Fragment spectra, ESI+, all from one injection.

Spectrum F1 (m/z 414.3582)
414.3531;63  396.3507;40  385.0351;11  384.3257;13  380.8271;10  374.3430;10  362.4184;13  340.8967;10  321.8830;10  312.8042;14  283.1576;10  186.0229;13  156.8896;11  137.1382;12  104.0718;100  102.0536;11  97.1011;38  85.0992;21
Composition C24H48NO4+; not identified further. Confidence 0.97. Elutes at 586 s.
Assigned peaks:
97.1011 = C7H13+
102.0536 = C4H8NO2+
104.0718 = C4H10NO2+
414.3531 = C24H48NO4+ precursor

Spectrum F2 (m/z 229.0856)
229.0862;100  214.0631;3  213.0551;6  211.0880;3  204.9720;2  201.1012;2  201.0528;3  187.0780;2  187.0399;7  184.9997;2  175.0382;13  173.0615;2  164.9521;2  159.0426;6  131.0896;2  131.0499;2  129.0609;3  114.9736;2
Composition C14H13O3+; not identified further. Likely class: Coumarins and derivatives. Confidence 0.99. Elutes at 477 s.
Assigned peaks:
131.0499 = C9H7O+ loss of C5H6O2
159.0426 = C10H7O2+ loss of C4H6O
175.0382 = C10H7O3+ loss of C4H6
187.0399 = C11H7O3+ loss of C3H6
201.0528 = C12H9O3+ loss of C2H4
213.0551 = C13H9O3+ loss of CH4
229.0862 = C14H13O3+ precursor
Possible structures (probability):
9% Marmesin, CC(C)(O)C1Cc2cc3ccc(=O)oc3cc2O1 as [M+H-H2O]+
7% 2-prop-1-en-2-yl-2,3-dihydrofuro[2,3-g]chromen-6-one, C=C(C)C1Cc2cc3oc(=O)ccc3cc2O1 as [M+H]+
4% angenomalin, C=C(C)C1Cc2c(ccc3ccc(=O)oc23)O1 as [M+H]+
80% not listed

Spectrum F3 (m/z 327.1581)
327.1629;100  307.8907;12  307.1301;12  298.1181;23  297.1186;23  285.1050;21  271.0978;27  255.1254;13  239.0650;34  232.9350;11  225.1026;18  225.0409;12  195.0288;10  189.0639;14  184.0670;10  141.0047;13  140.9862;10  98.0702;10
Unassigned. Elutes at 483 s.

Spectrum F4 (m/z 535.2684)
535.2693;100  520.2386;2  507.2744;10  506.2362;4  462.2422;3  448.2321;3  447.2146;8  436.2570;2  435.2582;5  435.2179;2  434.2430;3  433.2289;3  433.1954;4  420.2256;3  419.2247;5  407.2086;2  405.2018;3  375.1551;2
Unassigned. Elutes at 609 s.

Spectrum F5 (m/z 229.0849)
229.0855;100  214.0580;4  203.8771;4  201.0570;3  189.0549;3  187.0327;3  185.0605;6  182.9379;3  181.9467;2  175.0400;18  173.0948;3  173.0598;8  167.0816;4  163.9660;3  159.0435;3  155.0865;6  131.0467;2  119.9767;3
Composition C14H13O3+; not identified further. Likely class: Coumarins and derivatives. Confidence 0.91. Elutes at 595 s.
Assigned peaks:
155.0865 = C12H11+ loss of C2H2O3
159.0435 = C10H7O2+ loss of C4H6O
173.0598 = C11H9O2+ loss of C3H4O
173.0948 = C12H13O+ loss of C2O2
175.0400 = C10H7O3+ loss of C4H6
185.0605 = C12H9O2+ loss of C2H4O
189.0549 = C11H9O3+ loss of C3H4
229.0855 = C14H13O3+ precursor

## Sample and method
Species: Citrus sinensis
Acquired on: maXis 4G
Preparation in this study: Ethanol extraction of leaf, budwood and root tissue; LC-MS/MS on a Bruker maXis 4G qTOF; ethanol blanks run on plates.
Genotype: rootstock Swingle
Health: Survivor
Material: Leaf
Setting: orchard grove
Strain: Hamlin scion
Extract: ethanol
Disease rating: 2
Data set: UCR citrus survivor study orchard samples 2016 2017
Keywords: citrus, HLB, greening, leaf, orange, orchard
